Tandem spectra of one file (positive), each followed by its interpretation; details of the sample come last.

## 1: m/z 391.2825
81.0700: 16 = C6H9+
95.0856: 16 = C7H11+
109.1013: 16 = C8H13+
121.0649: 23 = C8H9O+
121.1012: 19 = C9H13+
135.1167: 19 = C10H15+
145.1009: 28 = C11H13+
147.1170: 15 = C11H15+
149.0233: 95 = C8H5O3+
149.1328: 19 = C11H17+
159.1168: 21 = C12H15+
161.1324: 16 = C12H17+
199.1478: 15 = C15H19+ (C9H20O4 lost)
309.2570: 71 = C23H33+ (CH6O4 lost)
319.2426: 15 = C24H31+ (H8O4 lost)
337.2505: 22
355.2626: 100 = C24H35O2+ (2 H2O lost)
373.2716: 40
Result: Ion formula C24H39O4+; adduct and structure open. Class: Steroids and steroid derivatives. (p = 1.00). tR 386 s.

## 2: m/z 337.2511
81.0699: 7 = C6H9+
95.0855: 8 = C7H11+
107.0855: 7 = C8H11+
109.1011: 8 = C8H13+
121.1012: 10 = C9H13+
133.1012: 5 = C10H13+
135.1168: 5 = C10H15+
145.1011: 7 = C11H13+ (C13H20O lost)
159.1167: 10 = C12H15+ (C12H18O lost)
173.1324: 6 = C13H17+ (C11H16O lost)
199.1478: 5 = C15H19+ (C9H14O lost)
211.1483: 5 = C16H19+ (C8H14O lost)
213.1635: 12 = C16H21+ (C8H12O lost)
227.1449: 6
227.1791: 20 = C17H23+ (C7H10O lost)
279.2105: 7 = C21H27+ (C3H6O lost)
319.2422: 19 = C24H31+ (H2O lost)
337.2544: 100 = precursor
Result: Ion formula C24H33O+; adduct and structure open. (p = 0.99). tR 383 s.

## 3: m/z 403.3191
95.0856: 19 = C7H11+
107.0855: 19 = C8H11+
113.0961: 55 = C7H13O+
126.0219: 18
133.1017: 16 = C10H13+
135.1169: 18 = C10H15+
147.1168: 22 = C11H15+
159.1172: 23 = C12H15+
161.1329: 17 = C12H17+
187.1482: 19 = C14H19+
201.1640: 21 = C15H21+
213.1633: 21 = C16H21+ (C10H22O3 lost)
241.1944: 18 = C18H25+ (C8H18O3 lost)
283.2639: 37 = C18H35O2+ (C8H8O lost)
295.2404: 25
349.2886: 52 = C26H37+ (3 H2O lost)
367.2987: 100 = C26H39O+ (2 H2O lost)
385.3102: 22 = C26H41O2+ (H2O lost)
Result: Ion formula C26H43O3+; adduct and structure open. Class: Steroids and steroid derivatives. (p = 1.00). tR 417 s.

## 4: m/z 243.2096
81.0698: 12 = C6H9+ (C12H18 lost)
93.0700: 4 = C7H9+ (C11H18 lost)
95.0855: 12 = C7H11+ (C11H16 lost)
105.0698: 5 = C8H9+ (C10H18 lost)
107.0855: 8 = C8H11+ (C10H16 lost)
109.1012: 7 = C8H13+ (C10H14 lost)
121.1011: 8 = C9H13+ (C9H14 lost)
133.1012: 9 = C10H13+ (C8H14 lost)
135.1168: 12 = C10H15+ (C8H12 lost)
147.1168: 15 = C11H15+ (C7H12 lost)
149.1326: 10 = C11H17+ (C7H10 lost)
159.1170: 4 = C12H15+ (C6H12 lost)
161.1324: 9 = C12H17+ (C6H10 lost)
173.1324: 7 = C13H17+ (C5H10 lost)
187.1480: 14 = C14H19+ (C4H8 lost)
201.1636: 6 = C15H21+ (C3H6 lost)
225.1635: 8
243.2106: 100 = precursor
Result: Ion formula C18H27+; adduct and structure open. (p = 1.00). tR 399 s.

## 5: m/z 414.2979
81.0698: 7 = C6H9+
107.0855: 9 = C8H11+
109.1012: 7 = C8H13+
119.0855: 95 = C9H11+
121.1010: 7 = C9H13+
123.0803: 6 = C8H11O+
133.1011: 7 = C10H13+
147.1168: 7 = C11H15+
159.1168: 12 = C12H15+
161.1323: 11 = C12H17+
199.1478: 8 = C15H19+
213.1640: 9 = C16H21+
227.1790: 10 = C17H23+ (C9H17NO3 lost)
319.2412: 10 = C24H31+ (C2H9NO3 lost)
337.2520: 43 = C24H33O+ (C2H7NO2 lost)
355.2625: 100 = C24H35O2+ (C2H5NO lost)
373.2731: 31 = C24H37O3+ (C2H3N lost)
395.2936: 7
Result: Ion formula C26H40NO3+; adduct and structure open. This ion alone may not settle the call. (p = 0.92). tR 384 s.

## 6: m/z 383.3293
81.0699: 40 = C6H9+
95.0854: 36 = C7H11+
107.0854: 23 = C8H11+
109.1012: 48 = C8H13+
121.1012: 24 = C9H13+
135.1167: 34 = C10H15+
147.1168: 31 = C11H15+
149.1325: 35 = C11H17+
159.1170: 17 = C12H15+
161.1324: 22 = C12H17+
175.1482: 20 = C13H19+
203.1794: 18 = C15H23+ (C12H20O lost)
215.1794: 28 = C16H23+ (C11H20O lost)
229.1947: 19 = C17H25+ (C10H18O lost)
255.2103: 22 = C19H27+ (C8H16O lost)
273.2210: 27 = C19H29O+ (C8H14 lost)
365.3200: 46 = C27H41+ (H2O lost)
383.3305: 100 = precursor
Result: Ion formula C27H43O+; adduct and structure open. (p = 1.00). tR 418 s.

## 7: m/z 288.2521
70.0652: 8 = C4H8N+
88.0757: 63 = C4H10NO+
106.0862: 100 = C4H12NO2+ (C12H22O lost)
116.0705: 3
145.1014: 5
227.2004: 26 = C14H27O2+ (C2H7NO lost)
270.2420: 3 = C16H32NO2+ (H2O lost)
288.2530: 9 = precursor
Result: [M+H]+ of Lauryl diethanolamide (C16H33NO3); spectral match. CCCCCCCCCCCC(=O)N(CCO)CCO Chain, branch and double-bond positions are not determined. tR 379 s.

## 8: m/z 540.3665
120.0807: 36 = C8H10N+
121.1011: 4 = C9H13+
135.1168: 5 = C10H15+
149.1324: 4 = C11H17+
161.1326: 4 = C12H17+
166.0863: 100 = C9H12NO2+
201.1633: 4 = C15H21+
211.1477: 6 = C16H19+
215.1794: 9 = C16H23+
225.1633: 5 = C17H21+
227.1795: 4 = C17H23+
229.1587: 8 = C16H21O+
229.1940: 4
248.1279: 6 = C14H18NO3+
297.2209: 4 = C21H29O+
321.2574: 26 = C24H33+
339.2678: 29 = C24H35O+
504.3467: 8 = C33H46NO3+ (2 H2O lost)
Result: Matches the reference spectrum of Phe-DCA. Formula C33H49NO5, ion [M+H]+, structure CC(CCC(=O)NC(Cc1ccccc1)C(=O)O)C1CCC2C3CCC4CC(O)CCC4(C)C3CC(O)C12C. Ambiguous: Phe-HDCA (CC(CCC(=O)NC(Cc1ccccc1)C(=O)O)C1CCC2C3CC(O)C4CC(O)CCC4(C)C3CCC12C) fits too. tR 412 s.

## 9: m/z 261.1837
55.0546: 9 = C4H7+
81.0699: 11 = C6H9+ (C11H16O2 lost)
95.0855: 17 = C7H11+ (C10H14O2 lost)
101.0597: 16 = C5H9O2+ (C12H16 lost)
105.0698: 16 = C8H9+ (C9H16O2 lost)
107.0855: 13 = C8H11+ (C9H14O2 lost)
109.1011: 9 = C8H13+ (C9H12O2 lost)
119.0856: 29 = C9H11+ (C8H14O2 lost)
121.1011: 11 = C9H13+ (C8H12O2 lost)
133.1011: 37 = C10H13+ (C7H12O2 lost)
145.1012: 10 = C11H13+ (C6H12O2 lost)
147.1168: 33 = C11H15+ (C6H10O2 lost)
159.1167: 13 = C12H15+ (C5H10O2 lost)
161.1325: 19 = C12H17+ (C5H8O2 lost)
201.1637: 34 = C15H21+ (C2H4O2 lost)
225.1635: 26 = C17H21+ (2 H2O lost)
243.1742: 23 = C17H23O+ (H2O lost)
261.1847: 100 = precursor
Result: Ion formula C17H25O2+; adduct and structure open. (p = 1.00). tR 401 s.

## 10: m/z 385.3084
57.0338: 15 = C3H5O+
95.0854: 14 = C7H11+
113.0960: 72 = C7H13O+
145.1011: 20 = C11H13+
159.1168: 18 = C12H15+
185.1326: 16 = C14H17+
187.1481: 26 = C14H19+ (C12H22O2 lost)
213.1636: 23 = C16H21+ (C10H20O2 lost)
227.1792: 22 = C17H23+ (C9H18O2 lost)
239.1790: 37 = C18H23+ (C8H18O2 lost)
241.1950: 18 = C18H25+ (C8H16O2 lost)
251.1790: 14
253.1950: 14 = C19H25+ (C7H16O2 lost)
279.2108: 14
295.2416: 31 = C22H31+ (C4H10O2 lost)
349.2885: 65 = C26H37+ (2 H2O lost)
367.2990: 100 = C26H39O+ (H2O lost)
385.3091: 20 = precursor
Result: Ion formula C26H41O2+; adduct and structure open. Class: Steroids and steroid derivatives. (p = 0.99). tR 415 s.

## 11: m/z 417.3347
81.0698: 55 = C6H9+
85.0649: 33 = C5H9O+
95.0855: 100 = C7H11+
107.0854: 43 = C8H11+
109.1012: 81 = C8H13+
119.0853: 34 = C9H11+
121.1012: 89 = C9H13+
123.1167: 59 = C9H15+
133.1009: 41 = C10H13+
135.1167: 66 = C10H15+
147.1168: 44 = C11H15+
149.1324: 72 = C11H17+
161.1325: 56 = C12H17+
163.1485: 36 = C12H19+
175.1473: 32 = C13H19+
177.1636: 36 = C13H21+
189.1635: 41 = C14H21+
399.3258: 79 = C27H43O2+ (H2O lost)
Result: Ion formula C27H45O3+; adduct and structure open. Class: Steroids and steroid derivatives. (p = 1.00). tR 422 s.
Structure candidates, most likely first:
- 3beta,7beta-Dihydroxy-5beta-cholestan-26-oic acid, CC(CCCC(C)C1CCC2C3C(O)CC4CC(O)CCC4(C)C3CCC12C)C(=O)O as [M+H-H2O]+: 15%
- 3beta,12alpha-Dihydroxy-5beta-cholestan-26-oic acid, CC(CCCC(C)C1CCC2C3CCC4CC(O)CCC4(C)C3CC(O)C12C)C(=O)O as [M+H-H2O]+: 5%
- 3-hydroxy-5-cholestenoic acid, CC(CCCC(C)C1CCC2C3CC=C4CC(O)CCC4(C)C3CCC12C)C(=O)O as [M+H]+: 4%
- none of these: 76%

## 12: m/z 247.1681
55.0546: 11 = C4H7+ (C12H16O2 lost)
81.0699: 16 = C6H9+ (C10H14O2 lost)
95.0854: 12 = C7H11+ (C9H12O2 lost)
101.0597: 15 = C5H9O2+ (C11H14 lost)
105.0698: 18 = C8H9+ (C8H14O2 lost)
119.0855: 37 = C9H11+ (C7H12O2 lost)
133.1011: 36 = C10H13+ (C6H10O2 lost)
145.1011: 12 = C11H13+ (C5H10O2 lost)
147.1165: 18 = C11H15+ (C5H8O2 lost)
159.1166: 10 = C12H15+ (C4H8O2 lost)
169.1011: 15 = C13H13+ (C3H10O2 lost)
185.1326: 17 = C14H17+ (C2H6O2 lost)
187.1123: 11 = C13H15O+ (C3H8O lost)
187.1480: 71 = C14H19+ (C2H4O2 lost)
201.1640: 10 = C15H21+ (CH2O2 lost)
211.1479: 35 = C16H19+ (2 H2O lost)
229.1586: 31 = C16H21O+ (H2O lost)
247.1690: 100 = precursor
Result: Ion formula C16H23O2+; adduct and structure open. (p = 1.00). tR 400 s.

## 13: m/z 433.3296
81.0699: 24 = C6H9+
95.0855: 22 = C7H11+
107.0855: 18 = C8H11+
109.1012: 28 = C8H13+
121.1012: 19 = C9H13+
133.1012: 24 = C10H13+
135.1167: 17 = C10H15+
145.1011: 21 = C11H13+
147.1168: 29 = C11H15+
159.1167: 43 = C12H15+
161.1324: 23 = C12H17+
173.1326: 19 = C13H17+
213.1637: 18 = C16H21+
241.1949: 17 = C18H25+ (C9H20O4 lost)
255.2100: 19 = C19H27+ (C8H18O4 lost)
289.2157: 25 = C19H29O2+ (C8H16O2 lost)
379.2989: 21 = C27H39O+ (3 H2O lost)
397.3096: 100 = C27H41O2+ (2 H2O lost)
Result: Ion formula C27H45O4+; adduct and structure open. Class: Steroids and steroid derivatives. (p = 1.00). tR 424 s.

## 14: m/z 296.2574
57.0702: 95 = C4H9+
69.0699: 36 = C5H9+
71.0856: 98 = C5H11+
81.0698: 60 = C6H9+
83.0855: 49 = C6H11+
95.0856: 42 = C7H11+
97.1011: 37 = C7H13+ (C11H21NO2 lost)
113.0709: 33
121.1012: 57 = C9H13+ (C9H21NO2 lost)
123.1167: 43 = C9H15+ (C9H19NO2 lost)
135.1169: 43 = C10H15+ (C8H19NO2 lost)
141.1273: 100 = C9H17O+ (C9H17NO lost)
149.1325: 42 = C11H17+ (C7H17NO2 lost)
163.1481: 37 = C12H19+ (C6H15NO2 lost)
183.1381: 36 = C11H19O2+ (C7H15N lost)
201.0722: 36
215.0110: 38
219.2108: 59 = C16H27+ (C2H7NO2 lost)
Result: Ion formula C18H34NO2+; adduct and structure open. (p = 0.99). tR 422 s.

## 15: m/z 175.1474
67.0543: 1 = C5H7+ (C8H12 lost)
79.0543: 2 = C6H7+ (C7H12 lost)
81.0698: 12 = C6H9+ (C7H10 lost)
91.0542: 3 = C7H7+ (C6H12 lost)
93.0699: 9 = C7H9+ (C6H10 lost)
95.0854: 7 = C7H11+ (C6H8 lost)
105.0698: 12 = C8H9+ (C5H10 lost)
107.0856: 4 = C8H11+ (C5H8 lost)
109.1012: 2 = C8H13+ (C5H6 lost)
119.0855: 19 = C9H11+ (C4H8 lost)
130.0653: 2
133.1011: 20 = C10H13+ (C3H6 lost)
134.0598: 4
143.0648: 1
147.1168: 16 = C11H15+ (C2H4 lost)
152.0706: 16
161.0760: 4
175.1481: 100 = precursor
Result: Ion formula C13H19+; adduct and structure open. (p = 1.00). tR 402 s.
Structure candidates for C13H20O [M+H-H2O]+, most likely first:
- 2,5,5-trimethyl-1,3,6,7-tetrahydronaphthalen-2-ol, CC1(O)CC=C2C(=CCCC2(C)C)C1: 12%
- CC1=CC2=CC(O)CC(C)(C)C2CC1 (in silico): 3%
- none of these: 85%

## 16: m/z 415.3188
95.0855: 7 = C7H11+
97.1011: 6 = C7H13+
107.0854: 8 = C8H11+
109.1011: 6 = C8H13+
133.1011: 6 = C10H13+
145.1011: 16 = C11H13+
147.1167: 8 = C11H15+
159.1168: 12 = C12H15+
173.1324: 6 = C13H17+
199.1479: 8 = C15H19+
213.1635: 13 = C16H21+
215.1792: 6 = C16H23+
227.1790: 12 = C17H23+ (C10H20O3 lost)
241.1947: 10 = C18H25+ (C9H18O3 lost)
255.2104: 11 = C19H27+ (C8H16O3 lost)
289.2158: 9 = C19H29O2+ (C8H14O lost)
303.2316: 7 = C20H31O2+ (C7H12O lost)
397.3096: 100 = C27H41O2+ (H2O lost)
Result: Ion formula C27H43O3+; adduct and structure open. Class: Steroids and steroid derivatives. (p = 1.00). tR 404 s.

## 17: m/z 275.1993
81.0698: 15 = C6H9+ (C12H18O2 lost)
93.0699: 13 = C7H9+ (C11H18O2 lost)
95.0855: 28 = C7H11+ (C11H16O2 lost)
105.0699: 16 = C8H9+ (C10H18O2 lost)
107.0855: 18 = C8H11+ (C10H16O2 lost)
109.1012: 23 = C8H13+ (C10H14O2 lost)
119.0855: 17 = C9H11+ (C9H16O2 lost)
121.1012: 23 = C9H13+ (C9H14O2 lost)
133.1011: 32 = C10H13+ (C8H14O2 lost)
135.1168: 26 = C10H15+ (C8H12O2 lost)
145.1010: 14 = C11H13+ (C7H14O2 lost)
147.1168: 41 = C11H15+ (C7H12O2 lost)
161.1324: 37 = C12H17+ (C6H10O2 lost)
175.1482: 14 = C13H19+ (C5H8O2 lost)
215.1791: 23 = C16H23+ (C2H4O2 lost)
239.1790: 24 = C18H23+ (2 H2O lost)
257.1897: 23 = C18H25O+ (H2O lost)
275.2003: 100 = precursor
Result: Ion formula C18H27O2+; adduct and structure open. Class: Fatty Acyls. (p = 1.00). tR 400 s.

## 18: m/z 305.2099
69.0700: 30 = C5H9+
95.0854: 36 = C7H11+
97.0649: 44 = C6H9O+
121.1011: 54 = C9H13+ (C10H16O3 lost)
133.1011: 32 = C10H13+ (C9H16O3 lost)
137.0961: 56 = C9H13O+ (C10H16O2 lost)
147.1167: 47 = C11H15+ (C8H14O3 lost)
149.0961: 37 = C10H13O+ (C9H16O2 lost)
161.1321: 28 = C12H17+ (C7H12O3 lost)
163.1117: 65 = C11H15O+ (C8H14O2 lost)
189.1273: 98 = C13H17O+ (C6H12O2 lost)
191.1429: 68 = C13H19O+ (C6H10O2 lost)
203.1429: 28 = C14H19O+ (C5H10O2 lost)
217.1222: 33 = C14H17O2+ (C5H12O lost)
259.2054: 30 = C18H27O+ (CH2O2 lost)
269.1899: 53 = C19H25O+ (2 H2O lost)
287.2003: 100 = C19H27O2+ (H2O lost)
305.2105: 40 = precursor
Result: Ion formula C19H29O3+; adduct and structure open. (p = 0.99). tR 392 s.

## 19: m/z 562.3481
54.0666: 1
77.9791: 1
92.0851: 1
115.0867: 6
188.0681: 21 = C9H11NNaO2+
332.3581: 1
374.0388: 1
397.2708: 26 = C24H38NaO3+ (C9H11NO2 lost)
415.2809: 2 = C24H40NaO4+ (C9H9NO lost)
544.3378: 6 = C33H47NNaO4+ (H2O lost)
562.3500: 100 = precursor
Result: [M+Na]+ of C33H49NO5: Phe-DCA, CC(CCC(=O)NC(Cc1ccccc1)C(=O)O)C1CCC2C3CCC4CC(O)CCC4(C)C3CC(O)C12C, or an isomer much like it. Class: Steroids and steroid derivatives. (p = 0.94). tR 412 s.
Structure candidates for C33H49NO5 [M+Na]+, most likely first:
- Phe-DCA, CC(CCC(=O)NC(Cc1ccccc1)C(=O)O)C1CCC2C3CCC4CC(O)CCC4(C)C3CC(O)C12C: 47%
- Phenylalanine conjugated chenodeoxycholic acid, CC(CCC(=O)NC(Cc1ccccc1)C(=O)O)C1CCC2C3C(O)CC4CC(O)CCC4(C)C3CCC12C: 6%
- CC(CCC(=O)NC(Cc1ccccc1)C(=O)O)C1CCC2C3C(O)CC4CCCCC4(C)C3CC(O)C12C (in silico): 4%
- none of these: 43%

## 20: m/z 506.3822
86.0964: 45 = C5H12N+
121.1013: 5 = C9H13+
132.1019: 100 = C6H14NO2+
135.1167: 8 = C10H15+
149.1324: 5 = C11H17+
161.1325: 6 = C12H17+
201.1635: 6 = C15H21+
203.1430: 5 = C14H19O+
211.1479: 8 = C16H19+
214.1436: 11 = C11H20NO3+
215.1791: 13 = C16H23+
225.1632: 6 = C17H21+
229.1589: 9 = C16H21O+
229.1944: 6 = C17H25+
243.1744: 5 = C17H23O+
321.2573: 33
339.2678: 40
470.3624: 25 = C30H48NO3+ (2 H2O lost)
Result: Ion C30H52NO5+, likely [M+H]+ of C30H51NO5; structure open. Class: Steroids and steroid derivatives. (p = 0.99). tR 409 s.
Structure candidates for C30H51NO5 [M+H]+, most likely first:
- leucinodeoxycholic acid, CC(C)CC(NC(=O)CCC(C)C1CCC2C3CCC4CC(O)CCC4(C)C3CC(O)C12C)C(=O)O: 49%
- Ile-DCA, CCC(C)C(NC(=O)CCC(C)C1CCC2C3CCC4CC(O)CCC4(C)C3CC(O)C12C)C(=O)O: 11%
- Leucine conjugated chenodeoxycholic acid, CC(C)CC(NC(=O)CCC(C)C1CCC2C3C(O)CC4CC(O)CCC4(C)C3CCC12C)C(=O)O: 3%
- none of these: 37%

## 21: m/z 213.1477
57.0702: 5 = C4H9+ (C8H12O3 lost)
85.0648: 5 = C5H9O+ (C7H12O2 lost)
93.0699: 7 = C7H9+ (C5H12O3 lost)
95.0855: 11 = C7H11+ (C5H10O3 lost)
107.0855: 15 = C8H11+ (C4H10O3 lost)
109.1012: 4 = C8H13+ (C4H8O3 lost)
111.0440: 100 = C6H7O2+ (C6H14O lost)
125.0597: 21 = C7H9O2+ (C5H12O lost)
130.9581: 4
135.0803: 10 = C9H11O+ (C3H10O2 lost)
135.1167: 30 = C10H15+ (C2H6O3 lost)
139.0751: 6 = C8H11O2+ (C4H10O lost)
145.1011: 24 = C11H13+ (CH8O3 lost)
149.0121: 4
153.1273: 8 = C10H17O+ (C2H4O2 lost)
163.1116: 39 = C11H15O+ (CH6O2 lost)
181.1221: 61 = C11H17O2+ (CH4O lost)
195.1379: 6 = C12H19O2+ (H2O lost)
Result: Ion formula C12H21O3+; adduct and structure open. (p = 1.00). tR 394 s.

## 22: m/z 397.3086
81.0698: 8 = C6H9+
95.0854: 9 = C7H11+
97.1011: 10 = C7H13+
107.0854: 10 = C8H11+
109.1011: 8 = C8H13+
133.1010: 10 = C10H13+
145.1010: 20 = C11H13+
147.1166: 11 = C11H15+
159.1167: 17 = C12H15+
161.1323: 10 = C12H17+
173.1324: 8 = C13H17+
199.1478: 8 = C15H19+ (C12H22O2 lost)
213.1634: 19 = C16H21+ (C11H20O2 lost)
215.1791: 8 = C16H23+ (C11H18O2 lost)
227.1790: 14 = C17H23+ (C10H18O2 lost)
241.1947: 13 = C18H25+ (C9H16O2 lost)
255.2102: 13 = C19H27+ (C8H14O2 lost)
397.3094: 100 = precursor
Result: Ion formula C27H41O2+; adduct and structure open. Class: Steroids and steroid derivatives. (p = 0.99). tR 404 s.

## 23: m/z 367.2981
57.0338: 15 = C3H5O+
95.0854: 17 = C7H11+
113.0960: 69 = C7H13O+
135.1167: 15 = C10H15+
145.1011: 22 = C11H13+
159.1168: 22 = C12H15+
161.1325: 15 = C12H17+
185.1324: 19 = C14H17+ (C12H22O lost)
187.1480: 27 = C14H19+ (C12H20O lost)
199.1479: 16 = C15H19+ (C11H20O lost)
201.1636: 16 = C15H21+ (C11H18O lost)
213.1635: 30 = C16H21+ (C10H18O lost)
227.1792: 25 = C17H23+ (C9H16O lost)
239.1791: 32 = C18H23+ (C8H16O lost)
241.1950: 18 = C18H25+ (C8H14O lost)
295.2417: 44 = C22H31+ (C4H8O lost)
349.2885: 83 = C26H37+ (H2O lost)
367.2988: 100 = precursor
Result: Ion formula C26H39O+; adduct and structure open. Class: Steroids and steroid derivatives. (p = 1.00). tR 415 s.

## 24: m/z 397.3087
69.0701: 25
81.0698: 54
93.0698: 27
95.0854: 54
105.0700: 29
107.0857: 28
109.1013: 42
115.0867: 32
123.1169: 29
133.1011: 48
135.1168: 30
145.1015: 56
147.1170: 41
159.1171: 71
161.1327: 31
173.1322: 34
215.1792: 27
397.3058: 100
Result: Unassigned. tR 381 s.

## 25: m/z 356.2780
60.0446: 20 = C2H6NO+
67.0544: 19 = C5H7+
81.0699: 36 = C6H9+
85.1011: 12 = C6H13+
95.0855: 44 = C7H11+
109.1012: 47 = C8H13+
113.0961: 27 = C7H13O+
123.1168: 20 = C9H15+
168.1382: 53 = C10H18NO+ (C10H20O3 lost)
186.1488: 100 = C10H20NO2+ (C10H18O2 lost)
210.1487: 53 = C12H20NO2+ (C8H18O2 lost)
261.2209: 22 = C18H29O+ (C2H9NO3 lost)
278.2474: 16 = C18H32NO+ (C2H6O3 lost)
279.2314: 40 = C18H31O2+ (C2H7NO2 lost)
296.2582: 77 = C18H34NO2+ (C2H4O2 lost)
320.2580: 12 = C20H34NO2+ (2 H2O lost)
338.2686: 21 = C20H36NO3+ (H2O lost)
356.2792: 51 = precursor
Result: Ion formula C20H38NO4+; adduct and structure open. (p = 0.98). tR 394 s.

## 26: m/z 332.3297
58.0654: 10 = C3H8N+
91.0542: 27 = C7H7+
240.2683: 28 = C16H34N+ (C7H8 lost)
245.1475: 1
254.1538: 1
332.3307: 100 = precursor
Result: [M]+ of C23H42N: Benzyl-dimethyl-tetradecylammonium, CCCCCCCCCCCCCC[N+](C)(C)Cc1ccccc1, or an isomer much like it. Class: Benzene and substituted derivatives. (p = 0.96). tR 409 s.
Structure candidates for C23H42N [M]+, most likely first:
- Benzyl-dimethyl-tetradecylammonium, CCCCCCCCCCCCCC[N+](C)(C)Cc1ccccc1: 96%
- none of these: 4%

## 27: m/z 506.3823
86.0964: 46 = C5H12N+
95.0854: 14 = C7H11+
109.1013: 15 = C8H13+
121.1012: 20 = C9H13+
126.0220: 38
132.1019: 100 = C6H14NO2+
135.1167: 28 = C10H15+
147.1168: 23 = C11H15+
148.0037: 16
149.1325: 15 = C11H17+
161.1326: 20 = C12H17+
215.1794: 39 = C16H23+
229.1948: 17 = C17H25+
243.2107: 15 = C18H27+
321.2574: 29
339.2682: 38
381.3147: 29 = C27H41O+ (C3H11NO4 lost)
470.3626: 24 = C30H48NO3+ (2 H2O lost)
Result: Ion C30H52NO5+, likely [M+H]+ of C30H51NO5; structure open. Class: Steroids and steroid derivatives. (p = 0.95). tR 380 s.
Structure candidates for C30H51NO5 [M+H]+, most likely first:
- leucinodeoxycholic acid, CC(C)CC(NC(=O)CCC(C)C1CCC2C3CCC4CC(O)CCC4(C)C3CC(O)C12C)C(=O)O: 49%
- Ile-DCA, CCC(C)C(NC(=O)CCC(C)C1CCC2C3CCC4CC(O)CCC4(C)C3CC(O)C12C)C(=O)O: 11%
- Leucine conjugated chenodeoxycholic acid, CC(C)CC(NC(=O)CCC(C)C1CCC2C3C(O)CC4CC(O)CCC4(C)C3CCC12C)C(=O)O: 3%
- none of these: 37%

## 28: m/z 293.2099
69.0699: 5 = C5H9+
81.0699: 5 = C6H9+
83.0855: 12 = C6H11+
93.0698: 4 = C7H9+
95.0854: 6 = C7H11+ (C11H18O3 lost)
107.0855: 4 = C8H11+ (C10H18O3 lost)
109.1012: 4 = C8H13+ (C10H16O3 lost)
111.0804: 9 = C7H11O+ (C11H18O2 lost)
121.1013: 6 = C9H13+ (C9H16O3 lost)
123.0804: 22 = C8H11O+ (C10H18O2 lost)
123.1166: 3 = C9H15+ (C9H14O3 lost)
159.1168: 4 = C12H15+ (C6H14O3 lost)
177.1272: 7 = C12H17O+ (C6H12O2 lost)
179.1428: 6 = C12H19O+ (C6H10O2 lost)
219.1377: 4 = C14H19O2+ (C4H10O lost)
237.1483: 56 = C14H21O3+ (C4H8 lost)
275.2003: 15 = C18H27O2+ (H2O lost)
293.2106: 100 = precursor
Result: Ion formula C18H29O3+; adduct and structure open. (p = 1.00). tR 391 s.

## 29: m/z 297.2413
57.0702: 71 = C4H9+
67.0543: 50 = C5H7+
69.0700: 21 = C5H9+
81.0698: 78 = C6H9+
85.1011: 86 = C6H13+
93.0698: 25 = C7H9+
95.0855: 73 = C7H11+
107.0854: 25 = C8H11+ (C10H22O3 lost)
109.1011: 58 = C8H13+ (C10H20O3 lost)
113.0960: 100 = C7H13O+ (C11H20O2 lost)
121.1011: 39 = C9H13+ (C9H20O3 lost)
123.1167: 25 = C9H15+ (C9H18O3 lost)
127.1117: 39 = C8H15O+ (C10H18O2 lost)
133.1011: 44 = C10H13+ (C8H20O3 lost)
135.1167: 55 = C10H15+ (C8H18O3 lost)
149.1324: 30 = C11H17+ (C7H16O3 lost)
261.2209: 23 = C18H29O+ (2 H2O lost)
279.2315: 47 = C18H31O2+ (H2O lost)
Result: Ion formula C18H33O3+; adduct and structure open. (p = 1.00). tR 394 s.

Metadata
Organism or sample type: Panthera tigris
Mass spectrometer: Q Exactive
Preparation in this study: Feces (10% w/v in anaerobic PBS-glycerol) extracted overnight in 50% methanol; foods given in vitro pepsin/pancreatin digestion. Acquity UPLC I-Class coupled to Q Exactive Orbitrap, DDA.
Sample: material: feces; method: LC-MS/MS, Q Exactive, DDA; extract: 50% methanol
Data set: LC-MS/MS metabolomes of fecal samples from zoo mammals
Tags: Feces
